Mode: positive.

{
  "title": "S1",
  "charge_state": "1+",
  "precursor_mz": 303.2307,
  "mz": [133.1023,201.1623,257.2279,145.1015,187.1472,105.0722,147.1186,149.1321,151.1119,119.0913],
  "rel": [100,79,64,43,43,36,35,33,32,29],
  "label": ["C10H13+","C15H21+","C19H29+ loss of CH2O2","C11H13+","C14H19+","","","C11H17+","C10H15O+",""]
}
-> The ion is C20H31O2+. Estimated probability 1.00. It comes off at 7.0 min.

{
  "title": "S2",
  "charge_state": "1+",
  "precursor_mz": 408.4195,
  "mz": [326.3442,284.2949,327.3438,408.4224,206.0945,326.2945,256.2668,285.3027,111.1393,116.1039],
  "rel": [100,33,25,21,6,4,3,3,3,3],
  "label": ["C21H44NO+ loss of C6H10","C18H38NO+","","C27H54NO+ (precursor)","","","","","",""]
}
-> Likely formula C27H53NO ([M+H]+, ion C27H54NO+). Estimated probability 0.94. It comes off at 9.6 min.

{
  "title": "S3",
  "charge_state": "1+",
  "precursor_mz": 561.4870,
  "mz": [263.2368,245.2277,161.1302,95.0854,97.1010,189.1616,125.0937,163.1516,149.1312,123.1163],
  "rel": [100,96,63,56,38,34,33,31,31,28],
  "label": ["C18H31O+","C18H29+","","C7H11+","C7H13+","","","","C11H17+","C9H15+"]
}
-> The ion is C36H65O4+. Estimated probability 0.94. It comes off at 7.5 min.

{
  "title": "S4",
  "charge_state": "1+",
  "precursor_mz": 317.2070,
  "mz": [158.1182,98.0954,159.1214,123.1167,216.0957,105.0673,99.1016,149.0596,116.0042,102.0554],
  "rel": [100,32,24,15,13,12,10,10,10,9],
  "label": ["C8H16NO2+","C6H12N+","","C9H15+","","","","C9H9O2+","","C4H8NO2+"]
}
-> Likely formula C15H28N2O5 ([M+H]+, ion C15H29N2O5+). Likely class: Carboxylic acids and derivatives. Estimated probability 0.93. It comes off at 3.1 min.

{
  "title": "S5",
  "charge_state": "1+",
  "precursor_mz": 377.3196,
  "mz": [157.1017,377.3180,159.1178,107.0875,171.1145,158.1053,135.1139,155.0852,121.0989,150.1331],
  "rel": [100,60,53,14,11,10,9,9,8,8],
  "label": ["C12H13+","C28H41+ (precursor)","C12H15+","","","","","C12H11+","",""]
}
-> The ion is C28H41+. Another ion of the same compound would help confirm this. Estimated probability 0.96. It comes off at 8.1 min.

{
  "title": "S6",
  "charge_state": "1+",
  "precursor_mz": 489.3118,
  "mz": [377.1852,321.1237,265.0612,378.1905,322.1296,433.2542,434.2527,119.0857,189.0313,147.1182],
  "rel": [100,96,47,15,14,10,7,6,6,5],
  "label": ["C21H30O4P+","C17H22O4P+","C13H14O4P+","","","","","C9H11+","C7H10O4P+",""]
}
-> Likely formula C29H45O4P ([M+H]+, ion C29H46O4P+). Likely class: Organic phosphoric acids and derivatives. Estimated probability 0.92. It comes off at 8.6 min.
Structure candidates for C29H45O4P [M+H]+, most likely first: bis(2,4-ditert-butylphenyl) methyl phosphate, COP(=O)(Oc1ccc(C(C)(C)C)cc1C(C)(C)C)Oc1ccc(C(C)(C)C)cc1C(C)(C)C, p=0.30; Cc1cc(C(C)(C)C)c(OP(=O)(O)Oc2ccc(C(C)(C)C)cc2C(C)(C)C)c(C(C)(C)C)c1 (in silico), p=0.08; other, p=0.62

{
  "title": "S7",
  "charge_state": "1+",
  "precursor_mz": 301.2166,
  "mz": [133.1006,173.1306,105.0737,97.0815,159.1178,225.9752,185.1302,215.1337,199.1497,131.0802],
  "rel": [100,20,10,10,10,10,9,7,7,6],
  "label": ["C10H13+","","","","C12H15+","","","","",""]
}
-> The ion is C20H29O2+. Estimated probability 0.99. It comes off at 6.9 min.

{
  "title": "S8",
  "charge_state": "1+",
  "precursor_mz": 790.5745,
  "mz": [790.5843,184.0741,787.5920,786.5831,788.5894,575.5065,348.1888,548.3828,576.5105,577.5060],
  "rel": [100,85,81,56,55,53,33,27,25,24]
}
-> [M+H]+ of PC O-38:7, C46H80NO7P (rule-based lipid annotation). It comes off at 10.0 min.

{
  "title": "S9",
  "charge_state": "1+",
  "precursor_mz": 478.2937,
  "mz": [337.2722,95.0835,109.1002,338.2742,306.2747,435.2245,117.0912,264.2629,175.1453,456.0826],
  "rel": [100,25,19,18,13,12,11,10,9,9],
  "label": ["C21H37O3+","","C8H13+","","","","C6H13O2+","","",""]
}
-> The ion is C23H45NO7P+. Estimated probability 0.98. It comes off at 5.7 min.

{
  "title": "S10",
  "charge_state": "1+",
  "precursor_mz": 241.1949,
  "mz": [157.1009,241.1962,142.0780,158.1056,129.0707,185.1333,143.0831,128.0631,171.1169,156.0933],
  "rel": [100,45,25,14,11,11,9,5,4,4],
  "label": ["C12H13+ loss of C6H12","C18H25+ (precursor)","","","C10H9+","C14H17+ loss of C4H8","","","",""]
}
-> The ion is C18H25+. Estimated probability 1.00. It comes off at 6.7 min.

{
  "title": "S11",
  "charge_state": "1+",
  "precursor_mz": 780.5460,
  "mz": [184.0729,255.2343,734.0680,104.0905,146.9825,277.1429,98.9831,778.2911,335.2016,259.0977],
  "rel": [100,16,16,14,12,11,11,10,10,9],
  "label": ["","","","","C2H5NaO4P+","","","","C23H27O2+","C15H15O4+"]
}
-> The ion is C42H80NNaO8P+. Another ion of the same compound would help confirm this. Estimated probability 0.93. It comes off at 6.5 min.

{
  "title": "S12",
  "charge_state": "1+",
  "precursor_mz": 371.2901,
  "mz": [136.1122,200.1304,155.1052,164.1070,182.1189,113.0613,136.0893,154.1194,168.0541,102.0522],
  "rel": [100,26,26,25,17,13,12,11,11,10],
  "label": ["C9H14N+","","C9H15O2+","C10H14NO+","C10H16NO2+","","","","",""]
}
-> The ion is C20H39N2O4+. Estimated probability 0.91. It comes off at 6.9 min.

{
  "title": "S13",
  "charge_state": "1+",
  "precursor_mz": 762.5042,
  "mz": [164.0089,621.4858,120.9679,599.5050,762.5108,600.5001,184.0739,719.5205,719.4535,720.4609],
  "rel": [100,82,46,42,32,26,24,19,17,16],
  "label": ["C2H8NNaO4P+","","C2H2O4P+","","C41H74NNaO8P+ (precursor)","","","","","C38H68NNaO8P+ loss of C3H6"]
}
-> The ion is C41H74NNaO8P+. Estimated probability 0.95. It comes off at 9.7 min.

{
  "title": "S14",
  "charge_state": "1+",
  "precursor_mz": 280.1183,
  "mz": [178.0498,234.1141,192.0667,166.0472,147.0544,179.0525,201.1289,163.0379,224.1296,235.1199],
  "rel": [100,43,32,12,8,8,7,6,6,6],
  "label": ["C9H8NO3+","C13H16NO3+ loss of CH2O2","C10H10NO3+ loss of C4H8O2","","","","","C9H7O3+","C12H18NO3+ loss of C2O2",""]
}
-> Likely formula C14H17NO5 ([M+H]+, ion C14H18NO5+). Likely class: Carboxylic acids and derivatives. Estimated probability 0.98. It comes off at 3.6 min.
Structure candidates for C14H17NO5 [M+H]+, most likely first: CC(C)CC(C(=O)O)N1Cc2c(O)cc(O)cc2C1=O (in silico), p=0.22; other, p=0.78

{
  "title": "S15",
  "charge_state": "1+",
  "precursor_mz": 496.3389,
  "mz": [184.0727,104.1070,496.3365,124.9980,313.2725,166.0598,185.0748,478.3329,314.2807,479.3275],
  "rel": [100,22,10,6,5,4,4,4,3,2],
  "label": ["C5H15NO4P+","C5H14NO+","C24H51NO7P+ (precursor)","","C19H37O3+","","","","",""]
}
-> [M+H]+ of LPC 16:0, C24H50NO7P (rule-based lipid annotation). It comes off at 6.0 min.

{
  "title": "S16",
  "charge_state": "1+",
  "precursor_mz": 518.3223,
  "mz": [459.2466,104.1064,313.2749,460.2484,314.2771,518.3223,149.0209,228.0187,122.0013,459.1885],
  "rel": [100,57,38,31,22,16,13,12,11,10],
  "label": ["C21H41NaO7P+ loss of C3H9N","C5H14NO+","C19H37O3+","","","C24H50NNaO7P+ (precursor)","","","C2H5NO3P+",""]
}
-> Lipid LPC 16:0 (C24H50NO7P, [M+Na]+); chains and positions are not fixed. Estimated probability 0.91. It comes off at 6.0 min.

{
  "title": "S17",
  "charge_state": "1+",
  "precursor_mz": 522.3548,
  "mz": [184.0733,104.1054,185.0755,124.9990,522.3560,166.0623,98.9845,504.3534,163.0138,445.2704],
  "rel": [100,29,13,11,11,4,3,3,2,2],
  "label": ["C5H15NO4P+","","","C2H6O4P+","C26H53NO7P+ (precursor)","C5H13NO3P+","H4O4P+","","","C23H42O6P+ loss of C3H11NO"]
}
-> LPC 18:1, C26H52NO7P, [M+H]+ (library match). It comes off at 6.2 min.

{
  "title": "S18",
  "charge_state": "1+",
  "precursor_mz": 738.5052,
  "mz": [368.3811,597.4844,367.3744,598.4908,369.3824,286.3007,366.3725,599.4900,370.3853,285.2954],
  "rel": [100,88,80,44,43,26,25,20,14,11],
  "label": ["","","","C35H69NO4P+","","","C24H48NO+","","",""]
}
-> Level 3: PE 36:5 | C41H72NO8P | [M+H]+. It comes off at 8.8 min.

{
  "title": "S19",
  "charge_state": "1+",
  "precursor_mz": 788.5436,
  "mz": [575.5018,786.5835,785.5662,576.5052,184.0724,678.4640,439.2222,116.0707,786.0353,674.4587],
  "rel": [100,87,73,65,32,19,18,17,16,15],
  "label": ["C37H67O4+","","","","C5H15NO4P+","","","C5H10NO2+","",""]
}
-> The ion is C42H79NO10P+. Estimated probability 0.91. It comes off at 10.1 min.

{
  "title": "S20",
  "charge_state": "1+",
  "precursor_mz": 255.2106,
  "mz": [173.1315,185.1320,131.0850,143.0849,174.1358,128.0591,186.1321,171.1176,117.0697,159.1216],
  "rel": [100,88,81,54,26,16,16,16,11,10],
  "label": ["C13H17+ loss of C6H10","C14H17+ loss of C5H10","C10H11+","C11H11+","","","","C13H15+ loss of C6H12","C9H9+",""]
}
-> The ion is C19H27+. Estimated probability 0.99. It comes off at 6.7 min.
Structure candidates, most likely first: 18-Norabieta-8,11,13-trien-4-ol, CC(C)c1ccc2c(c1)CCC1C(C)(O)CCCC21C as [M+H-H2O]+, p=0.31; CC1=CCCC2(C)c3ccc(C(C)C)cc3CCC12 as [M+H]+ (in silico), p=0.06; CC1=CCC2(C)c3ccc(C(C)C)cc3CCC2C1 as [M+H]+, p=0.04; other, p=0.59

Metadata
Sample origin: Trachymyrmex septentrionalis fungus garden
Acquired on: maXis
Method: reverse phase C18, ESI positive, maXis Q-TOF
Latitude and longitude as deposited: 33.08 N, 81.77 W
Material: fungus garden
Extract: dichloromethane-methanol 2:1
Data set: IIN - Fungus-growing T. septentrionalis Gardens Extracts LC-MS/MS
Keywords: Trachymyrmex septentrionalis, Fungus-growing ants
